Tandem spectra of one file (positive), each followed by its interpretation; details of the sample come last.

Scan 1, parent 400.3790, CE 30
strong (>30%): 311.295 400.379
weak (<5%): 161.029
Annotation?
Composition C24H50NO3+; not identified further. Eluted at 154 s.
Assigned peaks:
  311.295 C20H39O2+ (C4H11NO lost)
  400.379 C24H50NO3+ (precursor)

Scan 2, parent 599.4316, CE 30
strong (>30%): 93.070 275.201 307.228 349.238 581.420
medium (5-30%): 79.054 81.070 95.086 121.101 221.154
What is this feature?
Ion formula probably C37H59O6+. Eluted at 161 s.
Assigned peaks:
  79.054 C6H7+
  81.070 C6H9+
  93.070 C7H9+
  95.086 C7H11+
  121.101 C9H13+
  221.154 C14H21O2+
  275.201 C18H27O2+
  307.228 C19H31O3+
  349.238 C21H33O4+
  581.420 C37H57O5+ (H2O lost)

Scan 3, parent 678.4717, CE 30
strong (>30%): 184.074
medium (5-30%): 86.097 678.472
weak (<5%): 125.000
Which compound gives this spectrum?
Composition C35H69NO9P+; not identified further. Likely class: Glycerophospholipids. Eluted at 167 s.
Assigned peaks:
  86.097 C5H12N+
  125.000 C2H6O4P+
  184.074 C5H15NO4P+
  678.472 C35H69NO9P+ (precursor)

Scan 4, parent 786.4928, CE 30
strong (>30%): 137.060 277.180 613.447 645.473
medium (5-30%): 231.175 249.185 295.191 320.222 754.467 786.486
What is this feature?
Composition C41H73NO11P+; not identified further. Likely class: Glycerophospholipids. Another ion of the same compound would help confirm this. Eluted at 182 s.
Assigned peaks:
  137.060 C8H9O2+
  231.175 C16H23O+
  249.185 C16H25O2+
  277.180 C17H25O3+
  295.191 C17H27O4+
  320.222 C19H30NO3+
  613.447 C38H61O6+
  645.473 C39H65O7+
  754.467 C40H69NO10P+ (CH4O lost)
  786.486 C41H73NO11P+ (precursor)

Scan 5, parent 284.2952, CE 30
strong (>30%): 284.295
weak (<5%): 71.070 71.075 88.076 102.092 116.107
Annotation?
Likely formula C18H37NO ([M+H]+, ion C18H38NO+). Eluted at 187 s.
Assigned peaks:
  88.076 C4H10NO+
  102.092 C5H12NO+
  116.107 C6H14NO+
  284.295 C18H38NO+ (precursor)
Structure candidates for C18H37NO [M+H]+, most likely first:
  N,N-dimethylhexadecanamide, CCCCCCCCCCCCCCCC(=O)N(C)C 10%
  not listed 90%

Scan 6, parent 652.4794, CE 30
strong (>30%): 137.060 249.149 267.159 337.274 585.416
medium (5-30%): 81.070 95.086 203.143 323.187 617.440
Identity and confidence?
Likely formula C37H62O8 ([M+NH4]+, ion C37H66NO8+). Eluted at 204 s.
Assigned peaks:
  81.070 C6H9+
  95.086 C7H11+
  137.060 C8H9O2+
  203.143 C14H19O+
  249.149 C15H21O3+
  267.159 C15H23O4+
  337.274 C21H37O3+
  585.416 C36H57O6+ (CH9NO2 lost)

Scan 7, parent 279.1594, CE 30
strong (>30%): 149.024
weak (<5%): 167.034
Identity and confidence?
Composition C16H23O4+; not identified further. Likely class: Benzene and substituted derivatives. Eluted at 208 s.
Assigned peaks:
  149.024 C8H5O3+
Structure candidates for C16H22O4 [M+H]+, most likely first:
  Dibutyl phthalate, CCCCOC(=O)c1ccccc1C(=O)OCCCC 34%
  Diisobutyl phthalate, CC(C)COC(=O)c1ccccc1C(=O)OCC(C)C 10%
  Octyl hydrogen phthalate, CCCCCCCCOC(=O)c1ccccc1C(=O)O 8%
  MEHP, CCCCC(CC)COC(=O)c1ccccc1C(=O)O 3%
  not listed 45%

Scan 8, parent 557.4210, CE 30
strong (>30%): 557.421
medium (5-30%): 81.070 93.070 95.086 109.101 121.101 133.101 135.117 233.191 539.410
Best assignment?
Composition C35H57O5+; not identified further. Eluted at 212 s.
Assigned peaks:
  81.070 C6H9+
  93.070 C7H9+
  95.086 C7H11+
  109.101 C8H13+
  121.101 C9H13+
  133.101 C10H13+
  135.117 C10H15+
  233.191 C16H25O+
  539.410 C35H55O4+ (H2O lost)
  557.421 C35H57O5+ (precursor)

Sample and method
Species: Arabidopsis thaliana
Mass spectrometer: Thermo Q Exactive HF hybrid Orbitrap
Material: plant tissue
Method: lipidomics, CSH C18, positive mode
Project: Arabidopsis Nit1 knockout metabolomics
